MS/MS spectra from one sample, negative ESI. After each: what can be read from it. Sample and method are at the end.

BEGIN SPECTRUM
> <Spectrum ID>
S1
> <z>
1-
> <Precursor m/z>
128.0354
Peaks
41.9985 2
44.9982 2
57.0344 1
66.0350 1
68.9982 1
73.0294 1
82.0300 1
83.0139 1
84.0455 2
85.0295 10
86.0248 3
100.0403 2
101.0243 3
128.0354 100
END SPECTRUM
Composition C5H6NO3-; not identified further. Estimated probability 1.00. It comes off at 4 s. Collision energy 30.
Peak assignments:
  128.0354 C5H6NO3- (precursor)
  101.0243 C4H5O3- loss of HCN
  100.0403 C4H6NO2- loss of CO
  86.0248 C3H4NO2- loss of C2H2O
  85.0295 C4H5O2- loss of HNCO
  84.0455 C4H6NO- loss of CO2
  83.0139 C4H3O2- loss of CH3NO
  82.0300 C4H4NO- loss of CH2O2
  73.0294 C3H5O2- loss of C2HNO
  68.9982 C3HO2- loss of C2H5NO
  66.0350 C4H4N- loss of CH2O3
  57.0344 C3H5O- loss of C2HNO2
  44.9982 CHO2- loss of C4H5NO
  41.9985 CNO- loss of C4H6O2

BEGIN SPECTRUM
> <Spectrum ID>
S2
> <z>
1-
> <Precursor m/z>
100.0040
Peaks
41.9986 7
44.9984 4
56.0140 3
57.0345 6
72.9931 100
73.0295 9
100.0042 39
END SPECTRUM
Composition C3H2NO3-; not identified further. Estimated probability 1.00. It comes off at 5 s. Collision energy 30.
Peak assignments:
  100.0042 C3H2NO3- (precursor)
  72.9931 C2HO3- loss of HCN
  41.9986 CNO- loss of C2H2O2

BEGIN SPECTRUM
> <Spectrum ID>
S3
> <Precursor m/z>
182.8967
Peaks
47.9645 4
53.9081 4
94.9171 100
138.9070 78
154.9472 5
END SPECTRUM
Not annotated. It comes off at 5 s. Collision energy 30.

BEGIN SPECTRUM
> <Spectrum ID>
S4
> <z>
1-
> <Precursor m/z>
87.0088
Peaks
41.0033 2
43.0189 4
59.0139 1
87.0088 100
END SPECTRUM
Composition C3H3O3-; not identified further. Estimated probability 1.00. It comes off at 10 s. Collision energy 30.
Peak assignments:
  87.0088 C3H3O3- (precursor)
  59.0139 C2H3O2- loss of CO
  43.0189 C2H3O- loss of CO2
  41.0033 C2HO- loss of CH2O2

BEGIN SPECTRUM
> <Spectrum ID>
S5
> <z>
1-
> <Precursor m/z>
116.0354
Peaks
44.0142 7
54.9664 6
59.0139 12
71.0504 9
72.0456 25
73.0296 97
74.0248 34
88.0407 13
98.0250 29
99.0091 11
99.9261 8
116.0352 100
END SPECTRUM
Ion C4H6NO3-, likely [M-H]- of C4H7NO3; structure open. Estimated probability 0.99. It comes off at 14 s. Collision energy 30.
Chance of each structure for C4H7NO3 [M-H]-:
  0.10 Succinamic acid, NC(=O)CCC(=O)O
  0.90 none of these
Peak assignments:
  116.0352 C4H6NO3- (precursor)
  99.0091 C4H3O3- loss of NH3
  98.0250 C4H4NO2- loss of H2O
  88.0407 C3H6NO2- loss of CO
  74.0248 C2H4NO2- loss of C2H2O
  73.0296 C3H5O2- loss of HNCO
  72.0456 C3H6NO- loss of CO2
  59.0139 C2H3O2- loss of C2H3NO
  44.0142 CH2NO- loss of C3H4O2

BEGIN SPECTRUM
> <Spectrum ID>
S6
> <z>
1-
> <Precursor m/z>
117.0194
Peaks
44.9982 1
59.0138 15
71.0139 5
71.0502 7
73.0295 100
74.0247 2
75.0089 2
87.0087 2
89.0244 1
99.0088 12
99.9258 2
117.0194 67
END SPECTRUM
Composition C4H5O4-; not identified further. Estimated probability 1.00. It comes off at 20 s. Collision energy 30.
Peak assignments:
  117.0194 C4H5O4- (precursor)
  99.0088 C4H3O3- loss of H2O
  73.0295 C3H5O2- loss of CO2
  71.0139 C3H3O2- loss of CH2O2
  59.0138 C2H3O2- loss of C2H2O2

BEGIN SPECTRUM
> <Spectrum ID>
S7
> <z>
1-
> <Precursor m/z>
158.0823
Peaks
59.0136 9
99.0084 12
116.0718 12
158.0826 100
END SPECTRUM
Ion C7H12NO3-, likely [M-H]- of C7H13NO3; structure open. Likely class: Carboxylic acids and derivatives. Estimated probability 0.91. It comes off at 25 s. Collision energy 30.
Peak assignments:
  158.0826 C7H12NO3- (precursor)
  116.0718 C5H10NO2- loss of C2H2O
  99.0084 C4H3O3- loss of C3H9N
  59.0136 C2H3O2- loss of C5H9NO

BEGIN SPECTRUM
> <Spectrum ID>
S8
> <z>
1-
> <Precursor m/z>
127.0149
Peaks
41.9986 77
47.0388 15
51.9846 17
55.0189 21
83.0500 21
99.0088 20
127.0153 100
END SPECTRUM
Composition C4H3N2O3-; not identified further. Estimated probability 0.95. It comes off at 25 s. Collision energy 30.
Chance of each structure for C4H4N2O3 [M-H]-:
  0.14 2-(oxadiazol-4-yl)acetic acid, O=C(O)Cc1conn1
  0.05 methyl oxadiazole-5-carboxylate, COC(=O)c1cnno1
  0.81 none of these
Peak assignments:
  127.0153 C4H3N2O3- (precursor)
  55.0189 C3H3O- loss of CN2O2
  41.9986 CNO- loss of C3H3NO2

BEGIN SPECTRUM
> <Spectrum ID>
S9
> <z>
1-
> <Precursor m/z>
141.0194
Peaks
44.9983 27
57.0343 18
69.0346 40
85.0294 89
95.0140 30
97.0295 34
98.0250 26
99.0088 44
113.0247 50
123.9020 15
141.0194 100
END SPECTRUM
Composition C6H5O4-; not identified further. Estimated probability 1.00. It comes off at 28 s. Collision energy 30.
Peak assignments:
  141.0194 C6H5O4- (precursor)
  113.0247 C5H5O3- loss of CO
  99.0088 C4H3O3- loss of C2H2O
  97.0295 C5H5O2- loss of CO2
  95.0140 C5H3O2- loss of CH2O2
  85.0294 C4H5O2- loss of C2O2
  69.0346 C4H5O- loss of C2O3
  57.0343 C3H5O- loss of C3O3
  44.9983 CHO2- loss of C5H4O2

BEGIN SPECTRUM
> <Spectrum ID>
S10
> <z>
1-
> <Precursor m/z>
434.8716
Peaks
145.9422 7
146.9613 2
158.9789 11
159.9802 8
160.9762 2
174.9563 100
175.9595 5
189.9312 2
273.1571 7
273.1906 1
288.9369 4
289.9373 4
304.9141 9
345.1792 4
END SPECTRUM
Unassigned. It comes off at 32 s. Collision energy 30.

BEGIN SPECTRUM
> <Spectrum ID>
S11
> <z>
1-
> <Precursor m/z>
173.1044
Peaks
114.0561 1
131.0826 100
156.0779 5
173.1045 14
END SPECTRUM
Arginine, NC(N)=NCCCC(N)C(=O)O; C6H14N4O2, [M-H]-. No standard was run. Estimated probability 0.92. It comes off at 33 s. Collision energy 30.
Chance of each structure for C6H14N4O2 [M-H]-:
  0.92 Arginine, NC(N)=NCCCC(N)C(=O)O
  0.08 none of these
Peak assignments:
  173.1045 C6H13N4O2- (precursor)
  156.0779 C6H10N3O2- loss of NH3
  131.0826 C5H11N2O2- loss of CH2N2

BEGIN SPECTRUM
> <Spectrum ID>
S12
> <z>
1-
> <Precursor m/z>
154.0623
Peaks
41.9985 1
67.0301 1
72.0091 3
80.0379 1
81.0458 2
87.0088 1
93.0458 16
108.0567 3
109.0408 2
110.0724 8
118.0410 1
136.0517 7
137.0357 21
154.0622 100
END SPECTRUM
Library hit: histidine; C6H9N3O2; [M-H]-; C(N)(Cc1c[nH]cn1)C(=O)O. It comes off at 33 s. Collision energy 30.
Peak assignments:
  154.0622 C6H8N3O2- (precursor)
  137.0357 C6H5N2O2- loss of NH3
  136.0517 C6H6N3O- loss of H2O
  110.0724 C5H8N3- loss of CO2
  109.0408 C5H5N2O- loss of CH3NO
  108.0567 C5H6N3- loss of CH2O2
  93.0458 C5H5N2- loss of CH3NO2
  81.0458 C4H5N2- (*Cc1c[nH]cn1)
  72.0091 C2H2NO2- loss of C4H6N2
  67.0301 C3H3N2- loss of C3H5NO2
  41.9985 CNO-

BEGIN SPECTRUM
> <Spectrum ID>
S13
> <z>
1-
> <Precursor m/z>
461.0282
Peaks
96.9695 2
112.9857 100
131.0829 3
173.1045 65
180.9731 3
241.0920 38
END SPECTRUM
Unknown. It comes off at 35 s. Collision energy 30.

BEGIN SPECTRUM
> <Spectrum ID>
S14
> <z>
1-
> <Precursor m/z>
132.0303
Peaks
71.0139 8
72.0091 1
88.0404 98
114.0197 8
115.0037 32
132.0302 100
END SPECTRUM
Composition C4H6NO4-; not identified further. Estimated probability 1.00. It comes off at 36 s. Collision energy 30.
Peak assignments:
  132.0302 C4H6NO4- (precursor)
  115.0037 C4H3O4- loss of NH3
  114.0197 C4H4NO3- loss of H2O
  88.0404 C3H6NO2- loss of CO2
  71.0139 C3H3O2- loss of CH3NO2

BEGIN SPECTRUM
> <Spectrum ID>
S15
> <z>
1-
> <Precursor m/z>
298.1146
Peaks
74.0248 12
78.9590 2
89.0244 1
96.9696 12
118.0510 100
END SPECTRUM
Composition C10H20NO9-; not identified further. Estimated probability 0.99. It comes off at 37 s. Collision energy 30.
Peak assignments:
  118.0510 C4H8NO3-
  74.0248 C2H4NO2-

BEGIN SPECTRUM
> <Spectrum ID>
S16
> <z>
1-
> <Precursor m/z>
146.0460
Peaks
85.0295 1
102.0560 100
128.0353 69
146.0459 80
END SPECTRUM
glutamic acid, NC(CCC(=O)O)C(=O)O; C5H9NO4, [M-H]-. No standard was run. Likely class: Carboxylic acids and derivatives. Estimated probability 0.96. It comes off at 37 s. Collision energy 30.
Chance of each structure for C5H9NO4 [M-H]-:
  0.96 glutamic acid, NC(CCC(=O)O)C(=O)O
  0.04 none of these
Peak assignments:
  146.0459 C5H8NO4- (precursor)
  128.0353 C5H6NO3- loss of H2O
  102.0560 C4H8NO2- loss of CO2

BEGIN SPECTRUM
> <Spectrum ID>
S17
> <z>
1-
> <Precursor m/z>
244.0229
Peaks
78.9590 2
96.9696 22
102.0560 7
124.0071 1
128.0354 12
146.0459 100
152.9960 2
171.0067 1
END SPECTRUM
Ion formula probably C5H11NO8P-. Estimated probability 0.72. It comes off at 37 s. Collision energy 30.
Peak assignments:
  146.0459 C5H8NO4- loss of H3PO4
  128.0354 C5H6NO3-
  102.0560 C4H8NO2-
  96.9696 H2O4P-

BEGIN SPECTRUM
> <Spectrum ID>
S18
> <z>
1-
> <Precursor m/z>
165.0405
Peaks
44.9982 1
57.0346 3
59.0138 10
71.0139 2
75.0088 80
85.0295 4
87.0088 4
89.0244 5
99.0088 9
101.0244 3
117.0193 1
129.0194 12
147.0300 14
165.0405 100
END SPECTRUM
Composition C5H9O6-; not identified further. Likely class: Organooxygen compounds. Estimated probability 1.00. It comes off at 37 s. Collision energy 30.
Peak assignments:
  165.0405 C5H9O6- (precursor)
  147.0300 C5H7O5- loss of H2O
  129.0194 C5H5O4- loss of 2 H2O
  99.0088 C4H3O3- loss of CH6O3
  89.0244 C3H5O3- loss of C2H4O3
  87.0088 C3H3O3- loss of C2H6O3
  85.0295 C4H5O2- loss of CH4O4
  75.0088 C2H3O3- loss of C3H6O3
  59.0138 C2H3O2-
  57.0346 C3H5O-

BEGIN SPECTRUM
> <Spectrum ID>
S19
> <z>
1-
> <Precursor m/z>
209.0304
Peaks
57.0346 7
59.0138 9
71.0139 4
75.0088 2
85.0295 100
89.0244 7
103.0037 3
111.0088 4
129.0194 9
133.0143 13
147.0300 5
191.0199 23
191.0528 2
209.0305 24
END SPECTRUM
Putatively Mucic acid (C6H10O8, [M-H]-): O=C(O)C(O)C(O)C(O)C(O)C(=O)O. It comes off at 38 s. Collision energy 30.
Peak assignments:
  209.0305 C6H9O8- (precursor)
  191.0199 C6H7O7- loss of H2O
  147.0300 C5H7O5- loss of CH2O3
  133.0143 C4H5O5- (*C(O)C(O)C(O)C(=O)O)
  129.0194 C5H5O4- loss of CH4O4
  103.0037 C3H3O4-
  89.0244 C3H5O3-
  85.0295 C4H5O2-
  75.0088 C2H3O3-
  71.0139 C3H3O2-
  59.0138 C2H3O2- acetate or sugar cross-ring ion
  57.0346 C3H5O-

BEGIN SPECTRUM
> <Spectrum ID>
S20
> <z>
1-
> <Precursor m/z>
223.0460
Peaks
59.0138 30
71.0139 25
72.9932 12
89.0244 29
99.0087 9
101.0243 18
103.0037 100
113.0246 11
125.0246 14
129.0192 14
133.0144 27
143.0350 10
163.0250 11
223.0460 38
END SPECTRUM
Composition C7H11O8-; not identified further. Estimated probability 1.00. It comes off at 38 s. Collision energy 30.
Peak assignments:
  223.0460 C7H11O8- (precursor)
  163.0250 C5H7O6- loss of C2H4O2
  143.0350 C6H7O4- loss of CH4O4
  133.0144 C4H5O5- loss of C3H6O3
  129.0192 C5H5O4- loss of C2H6O4
  125.0246 C6H5O3- loss of CH6O5
  113.0246 C5H5O3-
  103.0037 C3H3O4-
  101.0243 C4H5O3-
  99.0087 C4H3O3-
  89.0244 C3H5O3-
  72.9932 C2HO3-
  71.0139 C3H3O2-
  59.0138 C2H3O2-

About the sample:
Source: Lacticaseibacillus casei
MS platform: Thermo Orbitrap Exploris 120
Sample metadata: material: bacterial cells; method: negative ion mode, reversed phase; treatment: hydrogen peroxide oxidative stress; medium: MRS; genotype: evolved strain; time: 2 hours; dose: 1.5 mM
Study: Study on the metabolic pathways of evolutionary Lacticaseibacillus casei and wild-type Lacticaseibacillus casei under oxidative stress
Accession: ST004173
